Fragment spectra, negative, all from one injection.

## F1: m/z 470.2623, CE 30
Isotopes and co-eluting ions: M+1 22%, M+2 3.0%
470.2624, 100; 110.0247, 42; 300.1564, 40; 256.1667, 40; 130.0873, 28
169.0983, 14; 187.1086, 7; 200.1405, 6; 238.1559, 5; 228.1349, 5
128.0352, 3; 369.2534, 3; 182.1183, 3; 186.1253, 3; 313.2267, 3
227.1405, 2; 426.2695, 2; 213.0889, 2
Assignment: The ion is C21H36N5O7-. Likely class: Carboxylic acids and derivatives. Confidence 0.98. tR 212 s.
Peaks: 110.0247: C5H4NO2- | 128.0352: C5H6NO3- | 130.0873: C6H12NO2- | 169.0983: C8H13N2O2- | 182.1183: C10H16NO2- | 186.1253: C8H16N3O2- | 187.1086: C8H15N2O3- | 200.1405: C9H18N3O2- | 213.0889: C9H13N2O4- | 227.1405: C11H19N2O3- | 228.1349: C10H18N3O3- | 238.1559: C12H20N3O2- | 256.1667: C12H22N3O3- | 300.1564: C13H22N3O5- (C8H14N2O2 lost) | 470.2624: C21H36N5O7- precursor

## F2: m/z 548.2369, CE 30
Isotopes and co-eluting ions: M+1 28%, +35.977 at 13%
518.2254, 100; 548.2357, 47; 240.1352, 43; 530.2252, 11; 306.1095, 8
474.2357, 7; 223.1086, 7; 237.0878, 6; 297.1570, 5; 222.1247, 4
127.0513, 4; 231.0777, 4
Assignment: Ion C25H34N5O9-, likely [M-H]- of C25H35N5O9; structure open. Likely class: Polypeptides. Confidence 1.00. tR 212 s.
Peaks: 127.0513: C5H7N2O2- | 222.1247: C11H16N3O2- | 223.1086: C11H15N2O3- | 231.0777: C12H11N2O3- | 237.0878: C11H13N2O4- | 240.1352: C11H18N3O3- | 297.1570: C13H21N4O4- | 306.1095: C14H16N3O5- | 474.2357: C23H32N5O6- (C2H2O3 lost) | 518.2254: C24H32N5O8- (CH2O lost) | 530.2252: C25H32N5O8- (H2O lost) | 548.2357: C25H34N5O9- precursor

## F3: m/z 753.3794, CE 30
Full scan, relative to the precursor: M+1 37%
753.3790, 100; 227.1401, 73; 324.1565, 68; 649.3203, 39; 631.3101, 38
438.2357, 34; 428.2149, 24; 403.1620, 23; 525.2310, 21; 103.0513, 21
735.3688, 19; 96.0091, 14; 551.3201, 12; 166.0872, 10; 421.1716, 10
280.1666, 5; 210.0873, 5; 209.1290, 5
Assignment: Ion C33H53N8O12-, likely [M-H]- of C33H54N8O12; structure open. Confidence 0.94. tR 212 s.
Peaks: 96.0091: C4H2NO2- | 103.0513: C3H7N2O2- | 166.0872: C9H12NO2- | 209.1290: C11H17N2O2- | 227.1401: C11H19N2O3- | 280.1666: C14H22N3O3- | 324.1565: C15H22N3O5- | 421.1716: C18H29O11- | 525.2310: C22H33N6O9- | 631.3101: C30H43N6O9- (C3H10N2O3 lost) | 649.3203: C30H45N6O10- (C3H8N2O2 lost) | 735.3688: C33H51N8O11- (H2O lost) | 753.3790: C33H53N8O12- precursor

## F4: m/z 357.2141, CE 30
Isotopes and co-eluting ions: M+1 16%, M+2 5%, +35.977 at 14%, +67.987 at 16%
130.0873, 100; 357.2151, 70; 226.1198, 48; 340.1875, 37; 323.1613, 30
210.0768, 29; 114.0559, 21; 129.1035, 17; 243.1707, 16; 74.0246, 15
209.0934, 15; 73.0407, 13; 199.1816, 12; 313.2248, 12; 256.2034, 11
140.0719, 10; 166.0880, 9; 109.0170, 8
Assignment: Ion C16H29N4O5-, likely [M-H]- of C16H30N4O5; structure open. Likely class: Polypeptides. Confidence 1.00. tR 212 s.
Peaks: 73.0407: C2H5N2O- | 74.0246: C2H4NO2- | 114.0559: C5H8NO2- | 129.1035: C6H13N2O- | 130.0873: C6H12NO2- | 140.0719: C7H10NO2- | 166.0880: C9H12NO2- (C7H17N3O3 lost) | 199.1816: C11H23N2O- (C5H6N2O4 lost) | 209.0934: C10H13N2O3- (C6H16N2O2 lost) | 210.0768: C10H12NO4- (C6H17N3O lost) | 226.1198: C10H16N3O3- (C6H13NO2 lost) | 243.1707: C12H23N2O3- (C4H6N2O2 lost) | 256.2034: C13H26N3O2- (C3H3NO3 lost) | 313.2248: C15H29N4O3- (CO2 lost) | 340.1875: C16H26N3O5- (NH3 lost) | 357.2151: C16H29N4O5- precursor

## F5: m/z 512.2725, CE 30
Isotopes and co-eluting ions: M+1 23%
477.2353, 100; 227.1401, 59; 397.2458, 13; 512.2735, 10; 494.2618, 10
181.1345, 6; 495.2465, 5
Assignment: Ion C23H38N5O8-, likely [M-H]- of C23H39N5O8; structure open. Likely class: Polypeptides. Confidence 0.99. tR 212 s.
Peaks: 181.1345: C10H17N2O- | 227.1401: C11H19N2O3- | 397.2458: C19H33N4O5- (C4H5NO3 lost) | 477.2353: C23H33N4O7- (H2O + NH3 lost) | 494.2618: C23H36N5O7- (H2O lost) | 495.2465: C23H35N4O8- (NH3 lost) | 512.2735: C23H38N5O8- precursor

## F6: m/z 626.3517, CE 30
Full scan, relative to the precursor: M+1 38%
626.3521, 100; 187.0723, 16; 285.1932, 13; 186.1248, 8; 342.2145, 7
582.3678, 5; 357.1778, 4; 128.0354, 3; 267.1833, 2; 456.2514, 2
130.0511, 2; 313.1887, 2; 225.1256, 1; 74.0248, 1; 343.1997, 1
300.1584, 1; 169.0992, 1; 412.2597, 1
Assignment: Ion C28H48N7O9-, likely [M-H]- of C28H49N7O9; structure open. Confidence 0.97. tR 212 s.
Peaks: 74.0248: C2H4NO2- | 128.0354: C5H6NO3- | 130.0511: C5H8NO3- | 169.0992: C8H13N2O2- | 186.1248: C8H16N3O2- | 187.0723: C7H11N2O4- | 267.1833: C13H23N4O2- | 285.1932: C13H25N4O3- | 300.1584: C14H18N7O- | 313.1887: C14H25N4O4- | 342.2145: C15H28N5O4- | 357.1778: C15H25N4O6- | 412.2597: C24H34N3O3- | 456.2514: C25H34N3O5- (C3H14N4O4 lost) | 626.3521: C28H48N7O9- precursor

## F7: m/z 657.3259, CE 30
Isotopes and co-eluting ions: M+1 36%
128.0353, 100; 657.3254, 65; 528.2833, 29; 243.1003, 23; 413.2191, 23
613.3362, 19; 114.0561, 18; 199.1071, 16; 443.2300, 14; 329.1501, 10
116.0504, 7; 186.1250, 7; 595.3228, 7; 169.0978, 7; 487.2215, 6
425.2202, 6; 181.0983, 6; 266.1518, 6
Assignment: The ion is C32H45N6O9-. Likely class: Carboxylic acids and derivatives. Confidence 0.99. tR 212 s.
Peaks: 114.0561: C5H8NO2- | 116.0504: C8H6N- | 128.0353: C5H6NO3- | 169.0978: C8H13N2O2- | 181.0983: C9H13N2O2- | 186.1250: C8H16N3O2- | 199.1071: C7H13N5O2-• | 243.1003: C11H11N6O- | 266.1518: C13H20N3O3- | 329.1501: C18H21N2O4- | 425.2202: C23H29N4O4- | 443.2300: C23H31N4O5- | 528.2833: C27H38N5O6- (C5H7NO3 lost) | 613.3362: C31H45N6O7- (CO2 lost) | 657.3254: C32H45N6O9- precursor

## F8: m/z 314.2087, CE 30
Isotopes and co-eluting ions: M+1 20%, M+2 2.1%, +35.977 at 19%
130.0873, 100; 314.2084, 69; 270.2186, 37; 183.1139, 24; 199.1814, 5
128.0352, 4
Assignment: The ion is C15H28N3O4-. Confidence 1.00. tR 213 s.
Peaks: 128.0352: C5H6NO3- (C10H22N2O lost) | 130.0873: C6H12NO2- (C9H16N2O2 lost) | 183.1139: C9H15N2O2- (C6H13NO2 lost) | 199.1814: C11H23N2O- (C4H5NO3 lost) | 270.2186: C14H28N3O2- (CO2 lost) | 314.2084: C15H28N3O4- precursor

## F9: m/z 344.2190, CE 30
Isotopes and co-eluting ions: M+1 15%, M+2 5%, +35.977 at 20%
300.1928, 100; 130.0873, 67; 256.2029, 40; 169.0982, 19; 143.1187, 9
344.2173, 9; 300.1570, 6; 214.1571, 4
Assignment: Ion C16H30N3O5-, likely [M-H]- of C16H31N3O5; structure open. Confidence 1.00. tR 213 s.
Peaks: 130.0873: C6H12NO2- | 143.1187: C7H15N2O- | 169.0982: C8H13N2O2- (C8H17NO3 lost) | 256.2029: C13H26N3O2- (C3H4O3 lost) | 300.1570: C13H22N3O5- (C3H8 lost) | 300.1928: C14H26N3O4- (C2H4O lost) | 344.2173: C16H30N3O5- precursor

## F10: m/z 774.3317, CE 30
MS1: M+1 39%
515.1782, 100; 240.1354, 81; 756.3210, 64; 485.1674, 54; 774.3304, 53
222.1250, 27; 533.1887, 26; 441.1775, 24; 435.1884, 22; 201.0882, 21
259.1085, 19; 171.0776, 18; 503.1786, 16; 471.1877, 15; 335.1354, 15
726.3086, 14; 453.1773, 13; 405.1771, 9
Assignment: Ion C35H48N7O13-, likely [M-H]- of C35H49N7O13; structure open. Likely class: Polypeptides. Confidence 0.96. tR 214 s.
Peaks: 171.0776: C7H11N2O3- | 201.0882: C8H13N2O4- | 222.1250: C11H16N3O2- | 240.1354: C11H18N3O3- | 259.1085: C14H15N2O3- | 503.1786: C23H27N4O9- | 533.1887: C24H29N4O10- | 726.3086: C34H44N7O11- (CH4O2 lost) | 756.3210: C35H46N7O12- (H2O lost) | 774.3304: C35H48N7O13- precursor

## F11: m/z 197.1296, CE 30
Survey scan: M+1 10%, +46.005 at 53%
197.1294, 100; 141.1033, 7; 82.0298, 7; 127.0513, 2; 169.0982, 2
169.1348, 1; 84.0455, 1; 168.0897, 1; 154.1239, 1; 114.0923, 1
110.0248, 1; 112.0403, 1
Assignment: The ion is C10H17N2O2-. Likely class: Carboxylic acids and derivatives. May be an in-source fragment. Confidence 1.00. tR 214 s.
Peaks: 82.0298: C4H4NO- (C6H13NO lost) | 84.0455: C4H6NO- (C6H11NO lost) | 110.0248: C5H4NO2- (C5H13N lost) | 112.0403: C5H6NO2- (C5H11N lost) | 114.0923: C6H12NO- (C4H5NO lost) | 127.0513: C5H7N2O2- (C5H10 lost) | 141.1033: C7H13N2O- (C3H4O lost) | 154.1239: C9H16NO- (HNCO lost) | 168.0897: C8H12N2O2-• | 169.0982: C8H13N2O2- (C2H4 lost) | 169.1348: C9H17N2O- (CO lost) | 197.1294: C10H17N2O2- precursor

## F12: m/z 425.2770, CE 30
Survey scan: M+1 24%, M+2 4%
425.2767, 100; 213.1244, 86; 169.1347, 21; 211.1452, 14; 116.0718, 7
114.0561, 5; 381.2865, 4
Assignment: Ion C21H37N4O5-, likely [M-H]- of C21H38N4O5; structure open. Likely class: Polypeptides. Confidence 0.99. tR 214 s.
Peaks: 114.0561: C5H8NO2- | 116.0718: C5H10NO2- | 169.1347: C9H17N2O- | 211.1452: C11H19N2O2- | 213.1244: C10H17N2O3- | 381.2865: C20H37N4O3- (CO2 lost) | 425.2767: C21H37N4O5- precursor
Ranked candidates for C21H38N4O5 [M-H]-: CC(C)CC(NC(=O)C(N)C(C)C)C(=O)N1CCCC1C(=O)NC(C(=O)O)C(C)C (0.10) | CCC(C)C(NC(=O)C(N)C(C)C)C(=O)N1CCCC1C(=O)NC(C(=O)O)C(C)C (in silico) (0.09) | not listed (0.81)

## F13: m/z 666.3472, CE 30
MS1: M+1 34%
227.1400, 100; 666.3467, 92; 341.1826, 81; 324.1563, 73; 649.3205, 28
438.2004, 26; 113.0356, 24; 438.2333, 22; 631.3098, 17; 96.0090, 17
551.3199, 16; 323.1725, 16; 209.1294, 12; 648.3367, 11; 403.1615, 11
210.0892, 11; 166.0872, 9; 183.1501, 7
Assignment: Ion C30H48N7O10-, likely [M-H]- of C30H49N7O10; structure open. Confidence 0.99. tR 214 s.
Peaks: 96.0090: C4H2NO2- | 113.0356: C4H5N2O2- | 166.0872: C9H12NO2- | 183.1501: C10H19N2O- | 209.1294: C11H17N2O2- | 210.0892: C9H12N3O3- | 227.1400: C11H19N2O3- | 323.1725: C15H23N4O4- | 324.1563: C15H22N3O5- | 438.2004: C19H28N5O7- | 551.3199: C26H43N6O7- (C4H5NO3 lost) | 631.3098: C30H43N6O9- (H2O + NH3 lost) | 648.3367: C30H46N7O9- (H2O lost) | 649.3205: C30H45N6O10- (NH3 lost) | 666.3467: C30H48N7O10- precursor

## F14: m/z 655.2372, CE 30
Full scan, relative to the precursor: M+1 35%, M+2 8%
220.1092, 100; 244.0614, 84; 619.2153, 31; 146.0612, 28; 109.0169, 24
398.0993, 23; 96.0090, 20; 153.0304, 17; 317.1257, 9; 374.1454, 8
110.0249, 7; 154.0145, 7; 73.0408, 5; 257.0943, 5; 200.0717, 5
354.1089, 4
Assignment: Ion C30H35N6O11-, likely [M-H]- of C30H36N6O11; structure open. Likely class: Polypeptides. Confidence 0.98. tR 214 s.
Peaks: 73.0408: C2H5N2O- | 96.0090: C4H2NO2- | 109.0169: C5H3NO2-• | 110.0249: C5H4NO2- | 146.0612: C9H8NO- | 153.0304: C6H5N2O3- | 154.0145: C6H4NO4- | 200.0717: C12H10NO2- | 220.1092: C11H14N3O2- | 244.0614: C13H10NO4- | 317.1257: C15H17N4O4- | 354.1089: C18H16N3O5- | 374.1454: C16H24NO9- | 398.0993: C19H16N3O7- | 619.2153: C30H31N6O9- (2 H2O lost)
Ranked candidates for C30H36N6O11 [M-H]-: NCC(=O)NC(Cc1ccccc1)C(=O)NC(CC(=O)O)C(=O)NCC(=O)NC(CC(=O)O)C(=O)NC(Cc1ccccc1)C(=O)O (in silico) (0.21) | not listed (0.79)

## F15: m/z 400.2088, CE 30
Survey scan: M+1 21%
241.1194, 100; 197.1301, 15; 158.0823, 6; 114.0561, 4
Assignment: Ion C18H30N3O7-, likely [M-H]- of C18H31N3O7; structure open. Confidence 0.98. tR 214 s.
Peaks: 114.0561: C5H8NO2- | 158.0823: C7H12NO3- | 197.1301: C10H17N2O2- | 241.1194: C11H17N2O4- (C7H13NO3 lost)

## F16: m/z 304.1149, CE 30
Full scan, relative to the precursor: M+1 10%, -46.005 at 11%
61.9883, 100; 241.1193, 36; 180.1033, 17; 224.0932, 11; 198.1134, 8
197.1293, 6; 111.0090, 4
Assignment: Best ion formula, uncertain: C11H18N3O7-. Likely class: Carboxylic acids and derivatives. Confidence 0.70. tR 214 s.
Peaks: 111.0090: C5H3O3- (C6H15N3O4 lost) | 180.1033: C10H14NO2- (CH4N2O5 lost) | 197.1293: C10H17N2O2- (CHNO5 lost) | 198.1134: C10H16NO3- (CH2N2O4 lost)

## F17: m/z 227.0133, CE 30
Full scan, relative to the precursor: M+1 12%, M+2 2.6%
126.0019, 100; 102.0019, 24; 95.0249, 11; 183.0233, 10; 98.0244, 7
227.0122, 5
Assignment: Ion C8H7N2O4S-, likely [M-H]- of C8H8N2O4S; structure open. Confidence 0.93. tR 215 s.
Peaks: 95.0249: C4H3N2O- (C4H4O3S lost) | 98.0244: C4H4NO2- (C4H3NO2S lost) | 102.0019: C3H4NOS- (C5H3NO3 lost) | 126.0019: C5H4NOS- (C3H3NO3 lost) | 183.0233: C7H7N2O2S- (CO2 lost) | 227.0122: C8H7N2O4S- precursor

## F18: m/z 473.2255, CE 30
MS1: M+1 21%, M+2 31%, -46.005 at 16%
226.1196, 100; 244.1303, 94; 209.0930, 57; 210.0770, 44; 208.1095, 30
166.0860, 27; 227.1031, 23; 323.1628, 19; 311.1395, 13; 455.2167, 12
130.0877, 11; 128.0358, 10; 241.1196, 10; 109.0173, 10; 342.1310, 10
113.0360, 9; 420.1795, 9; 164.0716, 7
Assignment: The ion is C20H33N4O9-. Likely class: Polypeptides. Confidence 0.99. tR 215 s.
Peaks: 109.0173: C5H3NO2-• | 113.0360: C4H5N2O2- | 128.0358: C5H6NO3- | 130.0877: C6H12NO2- | 164.0716: C9H10NO2- | 166.0860: C7H10N4O-• | 208.1095: C10H14N3O2- | 209.0930: C10H13N2O3- | 210.0770: C10H12NO4- | 226.1196: C10H16N3O3- | 227.1031: C10H15N2O4- | 241.1196: C11H17N2O4- | 244.1303: C10H18N3O4- | 311.1395: C18H19N2O3- (C2H14N2O6 lost) | 342.1310: C14H20N3O7- (C6H13NO2 lost)

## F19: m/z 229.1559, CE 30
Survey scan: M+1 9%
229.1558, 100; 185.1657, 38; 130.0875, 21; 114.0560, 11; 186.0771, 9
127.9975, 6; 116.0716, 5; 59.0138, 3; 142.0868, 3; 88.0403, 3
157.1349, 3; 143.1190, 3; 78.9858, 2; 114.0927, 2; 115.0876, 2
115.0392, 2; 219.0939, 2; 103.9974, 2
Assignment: Ion C11H21N2O3-, likely [M-H]- of C11H22N2O3; structure open. Likely class: Carboxylic acids and derivatives. Confidence 1.00. tR 215 s.
Peaks: 59.0138: C2H3O2- (C9H18N2O lost) | 88.0403: C3H6NO2- (C8H15NO lost) | 114.0560: C5H8NO2- (C6H13NO lost) | 114.0927: C6H12NO- (C5H9NO2 lost) | 115.0392: C5H7O3- (C6H14N2 lost) | 115.0876: C5H11N2O- (C6H10O2 lost) | 116.0716: C5H10NO2- (C6H11NO lost) | 130.0875: C6H12NO2- (C5H9NO lost) | 142.0868: C7H12NO2- (C4H9NO lost) | 143.1190: C7H15N2O- (C4H6O2 lost) | 157.1349: C8H17N2O- (C3H4O2 lost) | 185.1657: C10H21N2O- (CO2 lost) | 229.1558: C11H21N2O3- precursor
Ranked candidates for C11H22N2O3 [M-H]-: Valylleucine, CC(C)CC(NC(=O)C(N)C(C)C)C(=O)O (0.24) | ValylIsoleucine, CCC(C)C(NC(=O)C(N)C(C)C)C(=O)O (0.16) | not listed (0.60)

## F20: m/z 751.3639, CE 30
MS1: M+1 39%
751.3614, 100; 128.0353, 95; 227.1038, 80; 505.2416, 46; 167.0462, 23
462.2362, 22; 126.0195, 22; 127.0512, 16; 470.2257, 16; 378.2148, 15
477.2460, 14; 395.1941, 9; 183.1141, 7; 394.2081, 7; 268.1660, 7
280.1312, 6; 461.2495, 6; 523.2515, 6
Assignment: Ion C33H51N8O12-, likely [M-H]- of C33H52N8O12; structure open. Confidence 0.91. tR 215 s.
Peaks: 126.0195: C5H4NO3- | 127.0512: C5H7N2O2- | 128.0353: C5H6NO3- | 167.0462: C7H7N2O3- | 183.1141: C9H15N2O2- | 227.1038: C10H15N2O4- | 268.1660: C13H22N3O3- | 378.2148: C18H28N5O4- | 394.2081: C17H32NO9- | 461.2495: C21H37N2O9- | 462.2362: C22H32N5O6- | 751.3614: C33H51N8O12- precursor

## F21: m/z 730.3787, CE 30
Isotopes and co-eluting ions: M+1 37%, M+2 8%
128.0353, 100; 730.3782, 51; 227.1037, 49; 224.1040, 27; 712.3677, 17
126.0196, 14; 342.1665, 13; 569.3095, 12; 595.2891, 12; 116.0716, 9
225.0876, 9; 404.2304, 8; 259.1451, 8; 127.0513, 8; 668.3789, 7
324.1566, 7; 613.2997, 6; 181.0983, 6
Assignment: Ion C35H52N7O10-, likely [M-H]- of C35H53N7O10; structure open. Likely class: Carboxylic acids and derivatives. Confidence 0.94. tR 216 s.
Peaks: 116.0716: C5H10NO2- | 126.0196: C5H4NO3- | 127.0513: C5H7N2O2- | 128.0353: C5H6NO3- | 181.0983: C9H13N2O2- | 224.1040: C10H14N3O3- | 225.0876: C10H13N2O4- | 227.1037: C10H15N2O4- | 259.1451: C15H19N2O2- | 324.1566: C15H22N3O5- | 342.1665: C15H24N3O6- | 404.2304: C20H30N5O4- | 595.2891: C30H39N6O7- (C5H13NO3 lost) | 613.2997: C30H41N6O8- (C5H11NO2 lost) | 668.3789: C34H50N7O7- (CH2O3 lost) | 712.3677: C35H50N7O9- (H2O lost) | 730.3782: C35H52N7O10- precursor

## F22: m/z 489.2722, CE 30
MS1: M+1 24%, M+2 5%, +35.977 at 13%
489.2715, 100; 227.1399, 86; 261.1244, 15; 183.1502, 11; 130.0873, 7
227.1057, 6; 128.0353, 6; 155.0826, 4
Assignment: Ion C25H37N4O6-, likely [M-H]- of C25H38N4O6; structure open. Confidence 0.97. tR 216 s.
Peaks: 128.0353: C5H6NO3- | 130.0873: C6H12NO2- | 155.0826: C7H11N2O2- | 183.1502: C10H19N2O- | 227.1399: C11H19N2O3- | 261.1244: C14H17N2O3- | 489.2715: C25H37N4O6- precursor
Ranked candidates for C25H38N4O6 [M-H]-: tyrosyl-l-valyl-l-prolyl-l-leucine, CC(C)CC(NC(=O)C1CCCN1C(=O)C(NC(=O)C(N)Cc1ccc(O)cc1)C(C)C)C(=O)O (0.20) | CCC(C)C(NC(=O)C1CCCN1C(=O)C(NC(=O)C(N)Cc1ccc(O)cc1)C(C)C)C(=O)O (in silico) (0.06) | not listed (0.74)

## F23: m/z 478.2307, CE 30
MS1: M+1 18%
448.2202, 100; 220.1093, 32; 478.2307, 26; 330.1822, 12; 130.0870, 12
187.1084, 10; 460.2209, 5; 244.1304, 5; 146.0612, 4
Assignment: Ion C22H32N5O7-, likely [M-H]- of C22H33N5O7; structure open. Likely class: Polypeptides. Confidence 1.00. tR 216 s.
Peaks: 130.0870: C6H12NO2- | 146.0612: C9H8NO- | 187.1084: C8H15N2O3- | 220.1093: C11H14N3O2- | 244.1304: C10H18N3O4- | 330.1822: C18H24N3O3- (C4H8N2O4 lost) | 448.2202: C21H30N5O6- (CH2O lost) | 460.2209: C22H30N5O6- (H2O lost) | 478.2307: C22H32N5O7- precursor

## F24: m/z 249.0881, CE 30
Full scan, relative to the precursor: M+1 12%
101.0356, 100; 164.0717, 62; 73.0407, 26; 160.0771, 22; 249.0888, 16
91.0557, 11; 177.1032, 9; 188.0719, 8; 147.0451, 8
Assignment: Ion C12H13N2O4-, likely [M-H]- of C12H14N2O4; structure open. Likely class: Carboxylic acids and derivatives. Confidence 1.00. tR 216 s.
Peaks: 73.0407: C2H5N2O- (C10H8O3 lost) | 91.0557: C7H7- (C5H6N2O4 lost) | 101.0356: C3H5N2O2- (C9H8O2 lost) | 147.0451: C9H7O2- (C3H6N2O2 lost) | 160.0771: C10H10NO- (C2H3NO3 lost) | 164.0717: C9H10NO2- (C3H3NO2 lost) | 177.1032: C10H13N2O- (C2O3 lost) | 188.0719: C11H10NO2- (CH3NO2 lost) | 249.0888: C12H13N2O4- precursor
Ranked candidates for C12H14N2O4 [M-H]-: 2-[(2-formamidoacetyl)amino]-3-phenylpropanoic acid, O=CNCC(=O)NC(Cc1ccccc1)C(=O)O (in silico) (0.13) | not listed (0.87)

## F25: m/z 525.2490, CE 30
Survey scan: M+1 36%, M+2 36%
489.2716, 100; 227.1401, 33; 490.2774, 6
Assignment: Ion C25H38ClN4O6-, likely [M+Cl]- of C25H38N4O6; structure open. Confidence 0.98. tR 217 s.
Peaks: 227.1401: C11H19N2O3- | 489.2716: C25H37N4O6- (HCl lost)
Ranked candidates for C25H38N4O6 [M+Cl]-: tyrosyl-l-valyl-l-prolyl-l-leucine, CC(C)CC(NC(=O)C1CCCN1C(=O)C(NC(=O)C(N)Cc1ccc(O)cc1)C(C)C)C(=O)O (0.10) | CCC(C)C(NC(=O)C1CCCN1C(=O)C(NC(=O)C(N)Cc1ccc(O)cc1)C(C)C)C(=O)O (in silico) (0.05) | not listed (0.85)

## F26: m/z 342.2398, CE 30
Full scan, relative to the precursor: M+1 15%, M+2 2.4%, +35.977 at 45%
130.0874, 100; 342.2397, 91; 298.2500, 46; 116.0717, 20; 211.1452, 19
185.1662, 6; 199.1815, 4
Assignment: The ion is C17H32N3O4-. Likely class: Polypeptides. Confidence 1.00. tR 217 s.
Peaks: 116.0717: C5H10NO2- | 130.0874: C6H12NO2- | 185.1662: C10H21N2O- (C7H11NO3 lost) | 199.1815: C11H23N2O- (C6H9NO3 lost) | 211.1452: C11H19N2O2- (C6H13NO2 lost) | 298.2500: C16H32N3O2- (CO2 lost) | 342.2397: C17H32N3O4- precursor

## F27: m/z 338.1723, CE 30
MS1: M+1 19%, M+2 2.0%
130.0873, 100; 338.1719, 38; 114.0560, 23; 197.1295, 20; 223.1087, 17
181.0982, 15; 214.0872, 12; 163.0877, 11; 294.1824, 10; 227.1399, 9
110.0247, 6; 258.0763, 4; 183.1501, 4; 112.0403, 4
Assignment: Ion C16H24N3O5-, likely [M-H]- of C16H25N3O5; structure open. Confidence 0.99. tR 217 s.
Peaks: 110.0247: C5H4NO2- | 112.0403: C5H6NO2- | 114.0560: C5H8NO2- | 130.0873: C6H12NO2- | 163.0877: C9H11N2O- (C7H13NO4 lost) | 181.0982: C9H13N2O2- (C7H11NO3 lost) | 183.1501: C10H19N2O- (C6H5NO4 lost) | 197.1295: C10H17N2O2- (C6H7NO3 lost) | 214.0872: C13H12NO2- (C3H12N2O3 lost) | 223.1087: C11H15N2O3- (C5H9NO2 lost) | 227.1399: C11H19N2O3- (C5H5NO2 lost) | 294.1824: C15H24N3O3- (CO2 lost) | 338.1719: C16H24N3O5- precursor

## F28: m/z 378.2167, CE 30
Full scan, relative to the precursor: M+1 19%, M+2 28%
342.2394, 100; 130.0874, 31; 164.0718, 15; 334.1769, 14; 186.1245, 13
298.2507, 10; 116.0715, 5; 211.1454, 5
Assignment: Ion C17H33ClN3O4-, likely [M+Cl]- of C17H33N3O4; structure open. Likely class: Polypeptides. Confidence 0.97. tR 217 s.
Peaks: 116.0715: C5H10NO2- | 130.0874: C6H12NO2- | 164.0718: C9H10NO2- | 186.1245: C8H16N3O2- (C9H17ClO2 lost) | 211.1454: C11H19N2O2- (C6H14ClNO2 lost) | 298.2507: C16H32N3O2- (CHClO2 lost) | 342.2394: C17H32N3O4- (HCl lost)

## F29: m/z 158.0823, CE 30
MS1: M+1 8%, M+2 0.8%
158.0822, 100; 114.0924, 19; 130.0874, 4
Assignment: Ion C7H12NO3-, likely [M-H]- of C7H13NO3; structure open. Likely class: Carboxylic acids and derivatives. Confidence 0.99. tR 218 s.
Peaks: 114.0924: C6H12NO- (CO2 lost) | 130.0874: C6H12NO2- (CO lost) | 158.0822: C7H12NO3- precursor
Ranked candidates for C7H13NO3 [M-H]-: 2-formamido-4-methylpentanoic acid, CC(C)CC(NC=O)C(=O)O (0.10) | 2-formamido-3-methylpentanoic acid, CCC(C)C(NC=O)C(=O)O (0.10) | 3-amino-5-methyl-2-oxohexanoic acid, CC(C)CC(N)C(=O)C(=O)O (0.09) | 2-[formyl(methyl)amino]pentanoic acid, CCCC(C(=O)O)N(C)C=O (0.05) | not listed (0.66)

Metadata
Species: Lacticaseibacillus casei
Mass spectrometer: Thermo Orbitrap Exploris 120
Medium: MRS
Time: 2 hours
Genotype: wild type
Method: negative ion mode, reversed phase
Dose: 1.5 mM
Material: bacterial cells
Treatment: hydrogen peroxide oxidative stress
Dataset: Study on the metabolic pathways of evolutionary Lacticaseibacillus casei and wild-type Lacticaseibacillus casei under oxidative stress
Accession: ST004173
